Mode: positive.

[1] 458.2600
76.0395, 8%
85.0286, 35% C4H5O2+
87.0349, 6%
91.8920, 6%
97.0285, 44% C5H5O2+
107.0496, 7% C7H7O+
115.0392, 7% C5H7O3+
119.1069, 67% C6H15O2+
127.0392, 13% C6H7O3+
128.1081, 8%
129.1274, 13% C8H17O+
133.0491, 20% C5H9O4+
145.0499, 26% C6H9O4+
147.1015, 10% C7H15O3+
154.1596, 6% C10H20N+
199.9534, 6%
394.4112, 7%
458.2602, 100% precursor
-> C19H40NO11+; most likely C19H36O11 as [M+NH4]+. No structure assigned. (p = 0.95). RT = 119 s

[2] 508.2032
99.0443, 8% C5H7O2+
105.0701, 3%
107.0493, 10% C7H7O+
119.0855, 15% C9H11+
133.1014, 23% C10H13+
143.0856, 13% C11H11+
145.1010, 7% C11H13+
147.0805, 24% C10H11O+
161.0963, 100% C11H13O+
165.0909, 14% C10H13O2+
179.1068, 14% C11H15O2+
189.0912, 26% C12H13O2+
207.1017, 68% C12H15O3+
225.1124, 8% C12H17O4+
311.1129, 19% C15H19O7+
329.1235, 59% C15H21O8+
455.1541, 3%
473.1666, 11% C21H29O12+
-> C21H34NO13+; most likely C21H30O13 as [M+NH4]+. No structure assigned. (p = 0.99). RT = 155 s

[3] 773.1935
81.0336, 2%
135.0441, 4% C8H7O2+
145.0285, 6% C9H5O2+
163.0392, 100% C9H7O3+
287.0551, 4% C15H11O6+
299.0547, 31% C16H11O6+
307.0815, 6% C15H15O7+
325.0667, 4%
329.0658, 47% C17H13O7+
339.0870, 3%
353.0663, 21% C19H13O7+
365.0664, 4%
377.0658, 4%
383.0767, 9% C20H15O8+
395.0762, 7% C21H15O8+
413.0876, 8% C21H17O9+
431.0971, 11% C21H19O10+
449.1082, 13% C21H21O11+
-> C36H37O19+; most likely C36H36O19 as [M+H]+. No structure assigned. Likely class: Flavonoids. (p = 1.00). RT = 140 s.
Ranked candidates for C36H36O19 [M+H]+: O=C(C=Cc1ccc(O)c(O)c1)OCC1OC(OC2C(c3c(O)cc4oc(-c5ccc(O)c(O)c5)cc(=O)c4c3O)OC(CO)C(O)C2O)C(O)C(O)C1O (in silico) 0.14; O=C(C=Cc1ccc(O)c(O)c1)OCC1OC(Oc2cc3oc(-c4ccc(O)c(O)c4)cc(=O)c3c(O)c2C2OC(CO)C(O)C(O)C2O)C(O)C(O)C1O (in silico) 0.06; something else 0.80

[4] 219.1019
129.0699, 13% C10H9+
131.0489, 3%
131.0857, 19% C10H11+
141.0699, 14% C11H9+
157.0651, 15% C11H9O+
158.0728, 6%
159.0807, 27% C11H11O+
160.0524, 3%
169.0648, 12% C12H9O+
170.0728, 4%
172.9532, 4%
174.0678, 37% C11H10O2+•
175.0756, 10% C11H11O2+
186.0679, 9%
189.0912, 96% C12H13O2+
191.1068, 7% C12H15O2+
201.0911, 36% C13H13O2+
219.1019, 100% precursor
-> The ion is C13H15O3+. (p = 1.00). RT = 146 s

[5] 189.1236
84.0810, 3%
86.0966, 100% C5H12N+
126.0915, 3%
132.1020, 68% C6H14NO2+
143.1180, 49% C7H15N2O+
157.0133, 3%
189.1235, 4% precursor
-> C8H17N2O3+; most likely C8H16N2O3 as [M+H]+. No structure assigned. Likely class: Carboxylic acids and derivatives. (p = 0.97). RT = 42 s.
Ranked candidates for C8H16N2O3 [M+H]+: Gly-Ile, CCC(C)C(NC(=O)CN)C(=O)O 0.15; Gly-Leu, CC(C)CC(NC(=O)CN)C(=O)O 0.12; something else 0.73

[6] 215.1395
84.0445, 61% C4H6NO+
84.9599, 4%
86.0966, 56% C5H12N+
102.0550, 3%
116.0709, 3%
130.0501, 100% C5H8NO3+
151.0760, 3%
152.1074, 2%
158.9280, 4%
169.0866, 2%
169.1337, 17% C9H17N2O+
176.9386, 8%
186.9224, 2%
194.9488, 2%
198.1125, 54% C10H16NO3+
215.1392, 26% precursor
-> C10H19N2O3+; most likely C10H18N2O3 as [M+H]+. No structure assigned. Likely class: Carboxylic acids and derivatives. (p = 0.96). RT = 54 s.
Ranked candidates for C10H18N2O3 [M+H]+: 5-amino-5-oxo-2-(pent-1-enylamino)pentanoic acid, CCCC=CNC(CCC(N)=O)C(=O)O 0.04; CC(C)=CCNC(CCC(N)=O)C(=O)O (in silico) 0.04; 2-amino-5-(cyclopentylamino)-5-oxopentanoic acid, NC(CCC(=O)NC1CCCC1)C(=O)O 0.03; something else 0.89

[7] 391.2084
86.0966, 11% C5H12N+
107.0494, 35% C7H7O+
108.0526, 29%
116.0708, 27% C5H10NO2+
149.0236, 24% C8H5O3+
164.1071, 21% C10H14NO+
184.0969, 8% C9H14NO3+
194.0816, 7% C10H12NO3+
212.1279, 13% C11H18NO3+
229.1550, 18% C11H21N2O3+
230.1390, 75% C11H20NO4+
242.1029, 4% C11H16NO5+
248.1488, 4% C11H22NO5+
307.1650, 100% C16H23N2O4+
337.1765, 10% C17H25N2O5+
355.1871, 95% C17H27N2O6+
373.1973, 21% C17H29N2O7+
391.2053, 5% precursor
-> C17H31N2O8+; most likely C17H30N2O8 as [M+H]+. No structure assigned. Likely class: Carboxylic acids and derivatives. (p = 0.97). RT = 83 s.
Ranked candidates for C17H30N2O8 [M+H]+: CC(C)CC(NCC(=O)C(O)C(O)C(O)CO)C(=O)N1CCCC1C(=O)O (in silico) 0.15; something else 0.85

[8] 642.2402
85.0286, 25% C4H5O2+
103.0543, 14% C8H7+
109.0285, 24% C6H5O2+
119.0492, 36% C8H7O+
127.0391, 29% C6H7O3+
131.0493, 75% C9H7O+
137.0598, 100% C8H9O2+
147.0441, 17% C9H7O2+
151.0755, 45% C9H11O2+
161.0598, 41% C10H9O2+
163.0755, 97% C10H11O2+
175.0753, 33% C11H11O2+
179.0705, 38% C10H11O3+
187.0757, 20% C12H11O2+
193.0863, 12% C11H13O3+
309.1124, 30% C19H17O4+
311.1280, 17% C19H19O4+
341.1398, 11% C20H21O5+
-> C29H40NO15+; most likely C29H36O15 as [M+NH4]+. No structure assigned. (p = 0.99). RT = 147 s.
Ranked candidates for C29H36O15 [M+NH4]+: COc1cc(C=CCO)ccc1OC(CO)C(O)c1ccc(OC2OC(COC(=O)CC(=O)O)C(O)C(O)C2O)c(OC)c1 (in silico) 0.06; COc1cc(C(OC2OC(COC(=O)CC(=O)O)C(O)C(O)C2O)C(CO)Oc2ccc(C=CCO)cc2OC)ccc1O (in silico) 0.04; something else 0.90

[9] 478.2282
85.0285, 32% C4H5O2+
97.0285, 27% C5H5O2+
107.0493, 6% C7H7O+
115.0391, 21% C5H7O3+
121.0648, 78% C8H9O+
127.0388, 16% C6H7O3+
133.0495, 19% C5H9O4+
137.0595, 3%
145.0496, 16% C6H9O4+
147.0804, 7% C10H11O+
149.0962, 100% C10H13O+
167.1066, 20% C10H15O2+
194.8565, 3%
233.1181, 3%
241.0727, 3%
245.1182, 4%
263.1642, 5% C16H23O3+
429.0117, 3%
-> C21H36NO11+; most likely C21H32O11 as [M+NH4]+. No structure assigned. Likely class: Fatty Acyls. (p = 0.99). RT = 152 s

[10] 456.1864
85.0285, 31% C4H5O2+
97.0285, 32% C5H5O2+
115.0391, 17% C5H7O3+
127.0393, 14% C6H7O3+
133.0496, 13% C5H9O4+
144.0810, 72% C10H10N+
145.0495, 13% C6H9O4+
145.1225, 46% C8H17O2+
158.0969, 32% C11H12N+
160.0759, 15% C10H10NO+
162.0916, 58% C10H12NO+
186.0918, 71% C12H12NO+
204.1023, 100% C12H14NO2+
258.1133, 16% C15H16NO3+
276.1236, 22% C15H18NO4+
288.1221, 27% C16H18NO4+
306.1333, 28% C16H20NO5+
420.1656, 7% C21H26NO8+
-> The ion is C21H30NO10+. (p = 1.00). RT = 139 s

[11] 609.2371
199.1304, 11% C9H20NaO3+
227.1256, 3%
343.1735, 6% C15H28NaO7+
361.1824, 8% C15H30NaO8+
403.1948, 10% C17H32NaO9+
523.2361, 26% C21H40NaO13+
565.2469, 100% C23H42NaO14+
609.2368, 54% precursor
-> C24H42NaO16+; most likely C24H42O16 as [M+Na]+. No structure assigned. (p = 0.95). RT = 153 s

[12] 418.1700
81.0338, 2%
85.0286, 25% C4H5O2+
87.0079, 7% C3H3O3+
97.0285, 7% C5H5O2+
99.0443, 2%
105.0184, 14% C3H5O4+
109.0284, 8% C6H5O2+
127.0392, 22% C6H7O3+
133.0650, 4%
145.0499, 8% C6H9O4+
149.0236, 100% C8H5O3+
159.0287, 3%
175.0755, 3%
203.0698, 6% C12H11O3+
221.0812, 51% C12H13O4+
231.0503, 4%
-> C18H28NO10+; most likely C18H24O10 as [M+NH4]+. No structure assigned. (p = 0.97). RT = 135 s

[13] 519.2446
107.0494, 4%
123.0443, 3%
133.1009, 14% C10H13+
137.0598, 100% C8H9O2+
137.0963, 10% C9H13O+
139.1120, 21% C9H15O+
143.0486, 3%
147.1170, 9% C11H15+
151.0390, 10% C8H7O3+
161.1328, 9% C12H17+
171.1169, 10% C13H15+
189.1273, 27% C13H17O+
203.0710, 3%
205.0862, 3%
207.1383, 65% C13H19O2+
225.1488, 57% C13H21O3+
327.1234, 16%
357.1339, 66%
-> C24H39O12+; most likely C24H38O12 as [M+H]+. No structure assigned. (p = 0.93). RT = 137 s

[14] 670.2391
106.0291, 2%
107.0493, 100% C7H7O+
124.0394, 6% C6H6NO2+
250.0720, 3%
268.0824, 19% C12H14NO6+
286.0933, 3%
402.1393, 11% C17H24NO10+
-> The ion is C30H40NO16+. (p = 0.99). RT = 129 s

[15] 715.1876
81.0337, 5% C5H5O+
121.0285, 83% C7H5O2+
139.0390, 12% C7H7O3+
265.0703, 12% C13H13O6+
271.0601, 6% C15H11O5+
283.0595, 54% C16H11O5+
295.0596, 6% C17H11O5+
309.0755, 9% C18H13O5+
313.0704, 100% C17H13O6+
323.0918, 6% C19H15O5+
337.0706, 40% C19H13O6+
349.0713, 6% C20H13O6+
361.0707, 7% C21H13O6+
367.0818, 20% C20H15O7+
379.0818, 17% C21H15O7+
397.0920, 15% C21H17O8+
415.1027, 21% C21H19O9+
433.1130, 21% C21H21O10+
-> C34H35O17+; most likely C34H34O17 as [M+H]+. No structure assigned. Likely class: Flavonoids. (p = 0.99). RT = 152 s.
Ranked candidates for C34H34O17 [M+H]+: O=C(OCC1OC(OC2C(c3c(O)cc4oc(-c5ccc(O)cc5)cc(=O)c4c3O)OC(CO)C(O)C2O)C(O)C(O)C1O)c1ccc(O)cc1 (in silico) 0.15; O=C(OCC1OC(Oc2cc3oc(-c4ccc(O)cc4)cc(=O)c3c(O)c2C2OC(CO)C(O)C(O)C2O)C(O)C(O)C1O)c1ccc(O)cc1 (in silico) 0.06; something else 0.79

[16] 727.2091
85.0287, 4% C4H5O2+
97.0283, 5% C5H5O2+
109.0287, 4% C6H5O2+
127.0391, 6% C6H7O3+
287.0544, 7% C15H11O6+
299.0549, 35% C16H11O6+
311.0559, 4% C17H11O6+
325.0712, 6% C18H13O6+
329.0657, 100% C17H13O7+
339.0860, 5% C19H15O6+
353.0664, 34% C19H13O7+
365.0677, 5%
377.0649, 5% C21H13O7+
383.0765, 12% C20H15O8+
395.0765, 13% C21H15O8+
413.0872, 11% C21H17O9+
431.0975, 18% C21H19O10+
449.1082, 19% C21H21O11+
-> C32H39O19+; most likely C32H38O19 as [M+H]+. No structure assigned. Likely class: Flavonoids. (p = 0.98). RT = 135 s

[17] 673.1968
107.0493, 71% C7H7O+
203.0525, 3%
245.0635, 23% C8H14NaO7+
289.0530, 100% C9H14NaO9+
319.0996, 8% C11H20NaO9+
361.1111, 6% C13H22NaO10+
379.0999, 2%
405.1006, 92% C14H22NaO12+
567.1552, 2%
673.1957, 57% precursor
-> C27H38NaO18+; most likely C27H38O18 as [M+Na]+. No structure assigned. (p = 0.93). RT = 113 s

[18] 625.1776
85.0285, 6% C4H5O2+
97.0284, 3%
301.0703, 7% C16H13O6+
313.0703, 80% C17H13O6+
325.0691, 4%
328.0577, 3%
339.0863, 11% C19H15O6+
343.0817, 100% C18H15O7+
353.1017, 12% C20H17O6+
367.0818, 53% C20H15O7+
379.0820, 12%
381.0978, 4% C21H17O7+
391.0814, 11%
397.0922, 25% C21H17O8+
409.0919, 22%
427.1026, 21% C22H19O9+
445.1133, 26% C22H21O10+
463.1235, 21% C22H23O11+
-> The ion is C28H33O16+. Likely class: Flavonoids. (p = 1.00). RT = 145 s

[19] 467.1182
137.0235, 100% C7H5O3+
153.0185, 10% C7H5O4+
177.0190, 12% C9H5O4+
179.0343, 32% C9H7O4+
191.0346, 5% C10H7O4+
193.0506, 17% C10H9O4+
195.0294, 31% C9H7O5+
205.0502, 17% C11H9O4+
219.0294, 32% C11H7O5+
249.0395, 15% C12H9O6+
261.0402, 16% C13H9O6+
279.0503, 12% C13H11O7+
297.0601, 14% C13H13O8+
299.0550, 19% C16H11O6+
311.0549, 13%
329.0646, 22% C17H13O7+
383.0765, 11% C20H15O8+
431.0982, 4% C21H19O10+
-> C21H23O12+; most likely C21H22O12 as [M+H]+. No structure assigned. (p = 0.99). RT = 113 s

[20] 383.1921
81.0339, 4%
85.0287, 100% C4H5O2+
87.0443, 3%
91.0390, 5% C3H7O3+
97.0286, 42% C5H5O2+
99.0444, 4% C5H7O2+
103.0391, 4%
109.0286, 11% C6H5O2+
115.0392, 20% C5H7O3+
127.0392, 38% C6H7O3+
133.0498, 24% C5H9O4+
145.0498, 51% C6H9O4+
163.0603, 10% C6H11O5+
223.0605, 2%
241.0719, 4%
259.0814, 2%
-> C16H31O10+; most likely C16H30O10 as [M+H]+. No structure assigned. (p = 0.97). RT = 118 s

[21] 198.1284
91.0543, 100% C7H7+
106.0651, 3%
134.1048, 3%
136.1203, 4%
162.0996, 3%
180.1102, 11%
181.1012, 6% C14H13+
198.1282, 13% precursor
-> The ion is C14H16N+. Likely class: Benzene and substituted derivatives. (p = 1.00). RT = 150 s

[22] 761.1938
81.0338, 3%
151.0392, 100% C8H7O3+
169.0498, 5% C8H9O4+
287.0547, 7% C15H11O6+
295.0809, 8% C14H15O7+
299.0553, 34% C16H11O6+
311.0549, 5% C17H11O6+
325.0708, 6% C18H13O6+
329.0655, 70% C17H13O7+
339.0870, 3%
353.0671, 31% C19H13O7+
365.0657, 5% C20H13O7+
377.0647, 3%
383.0768, 16% C20H15O8+
395.0774, 11% C21H15O8+
413.0882, 11% C21H17O9+
431.0965, 16% C21H19O10+
449.1084, 14% C21H21O11+
-> C35H37O19+; most likely C35H36O19 as [M+H]+. No structure assigned. Likely class: Flavonoids. (p = 1.00). RT = 137 s.
Ranked candidates for C35H36O19 [M+H]+: COc1cc(C(=O)OCC2OC(OC3C(c4c(O)cc5oc(-c6ccc(O)c(O)c6)cc(=O)c5c4O)OC(CO)C(O)C3O)C(O)C(O)C2O)ccc1O (in silico) 0.16; COc1cc(C(=O)OCC2OC(Oc3cc4oc(-c5ccc(O)c(O)c5)cc(=O)c4c(O)c3C3OC(CO)C(O)C(O)C3O)C(O)C(O)C2O)ccc1O (in silico) 0.06; something else 0.78

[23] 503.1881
81.0337, 15% C5H5O+
85.0285, 15% C4H5O2+
97.0286, 6% C5H5O2+
99.0441, 4% C5H7O2+
127.0393, 4% C6H7O3+
191.0809, 4%
207.0767, 100% C10H11N2O3+
305.1124, 4%
323.1240, 59% C15H19N2O6+
341.1348, 88% C15H21N2O7+
-> C21H31N2O12+; most likely C21H30N2O12 as [M+H]+. No structure assigned. (p = 0.94). RT = 103 s

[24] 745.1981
121.0285, 72% C7H5O2+
139.0390, 11% C7H7O3+
265.0710, 11% C13H13O6+
283.0807, 3%
301.0700, 6% C16H13O6+
313.0705, 46% C17H13O6+
325.0687, 4%
339.0872, 4%
343.0816, 100% C18H15O7+
353.1036, 6% C20H17O6+
367.0819, 43% C20H15O7+
379.0831, 4%
391.0850, 3%
397.0938, 17% C21H17O8+
409.0940, 15% C22H17O8+
427.1010, 15% C22H19O9+
445.1126, 22% C22H21O10+
463.1246, 15% C22H23O11+
-> C35H37O18+; most likely C35H36O18 as [M+H]+. No structure assigned. Likely class: Flavonoids. (p = 1.00). RT = 153 s.
Ranked candidates for C35H36O18 [M+H]+: COc1cc(-c2cc(=O)c3c(O)c(C4OC(CO)C(O)C(O)C4OC4OC(COC(=O)c5ccc(O)cc5)C(O)C(O)C4O)c(O)cc3o2)ccc1O (in silico) 0.07; COc1cc2oc(-c3ccc(O)c(O)c3)cc(=O)c2c(O)c1C1OC(CO)C(O)C(O)C1OC1OC(COC(=O)c2ccc(O)cc2)C(O)C(O)C1O (in silico) 0.06; something else 0.87

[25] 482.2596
81.0700, 6%
85.0286, 50% C4H5O2+
91.0543, 8% C7H7+
93.0700, 67% C7H9+
95.0856, 10%
97.0285, 40% C5H5O2+
99.0440, 6% C5H7O2+
107.0856, 100% C8H11+
115.0391, 26% C5H7O3+
127.0390, 20% C6H7O3+
133.0496, 21% C5H9O4+
135.1169, 96% C10H15+
145.0495, 27% C6H9O4+
153.1277, 12% C10H17O+
163.0602, 6% C6H11O5+
241.0710, 8% C11H13O6+
259.0811, 7% C11H15O7+
267.1591, 7%
-> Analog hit: [(1S,5R)-6,6-Dimethylbicyclo[3.1.1]hept-2-en-2-yl]methyl 6-O-alpha-L-arabinopyranosyl-beta-D-glucopyranoside | CC1(C)C2CC=C(COC3OC(COC4OCC(O)C(O)C4O)C(O)C(O)C3O)C1C2 | [M+NH4]+ | delta +18.0106 | +H2O. That gives C21H40NO11+. The formula is firmer than the structure. RT = 133 s

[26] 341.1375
91.0544, 6% C7H7+
105.0700, 7% C8H9+
125.0963, 20% C8H13O+
126.0995, 27%
133.0650, 10% C9H9O+
137.0599, 100% C8H9O2+
143.1064, 23% C8H15O2+
144.1097, 10%
161.0596, 55% C10H9O2+
175.0755, 46% C11H11O2+
187.0757, 36% C12H11O2+
217.0871, 7% C13H13O3+
247.0764, 9% C17H11O2+
251.1070, 25% C17H15O2+
279.1014, 11% C18H15O3+
291.1021, 11% C19H15O3+
309.1112, 45% C19H17O4+
311.1263, 9%
-> The ion is C20H21O5+. (p = 1.00). RT = 149 s

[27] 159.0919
88.9685, 3%
90.9477, 3%
99.0445, 1%
107.9505, 4%
113.0709, 3%
115.0542, 3% C9H7+
115.1230, 3%
117.0568, 4%
128.9509, 12%
130.0653, 13% C9H8N+
132.0809, 64% C9H10N+
135.9454, 8%
142.0653, 9% C10H8N+
146.9613, 5%
153.9563, 4%
159.0918, 100% precursor
-> The ion is C10H11N2+. (p = 1.00). RT = 63 s

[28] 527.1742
78.9381, 3%
84.0998, 4%
135.1524, 4%
156.0560, 4%
164.2017, 4%
192.1896, 4%
232.0706, 18% C11H13NaO4+•
292.1613, 4%
317.0844, 35% C11H18NaO9+
527.1741, 100% precursor
-> The ion is C22H32NaO13+. (p = 0.90). RT = 110 s.
Ranked candidates for C22H32O13 [M+Na]+: Tinosinen, COc1cc(C=CCO)cc(OC)c1OC1OC(CO)C(O)C(OC2OCC(O)(CO)C2O)C1O 0.17; COc1cc(C=CCO)cc(OC)c1OC1OC(CO)C(O)C(O)C1OC1OCC(O)(CO)C1O 0.16; COc1cc(C=CCO)cc(OC)c1OC1OCC(O)(COC2OC(CO)C(O)C(O)C2O)C1O 0.15; COc1cc(C=CCO)cc(OC2OC(CO)C(O)C(O)C2OC2OCC(O)(CO)C2O)c1OC 0.06; COc1cc(C=CCO)cc(OC)c1OC1OC(CO)C(O)C(OC2OCC(O)(OC)C2O)C1O 0.05; something else 0.41

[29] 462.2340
85.0287, 20% C4H5O2+
86.0967, 6%
97.0286, 23% C5H5O2+
100.8745, 5%
105.0700, 8% C8H9+
115.0391, 8% C5H7O3+
127.0394, 8% C6H7O3+
133.0493, 8% C5H9O4+
137.0970, 6% C9H13O+
145.0498, 13% C6H9O4+
148.1112, 5%
179.0489, 20% C13H7O+
256.1323, 6%
428.1270, 5%
462.2326, 100% precursor
-> The ion is C21H36NO10+. (p = 0.99). RT = 129 s

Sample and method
Sample origin: Cucumis melo
Mass spectrometer: Q Exactive
Treatment: uninoculated control
Material: root, start section
Time: 5 days
Project: bacterized roots
MassIVE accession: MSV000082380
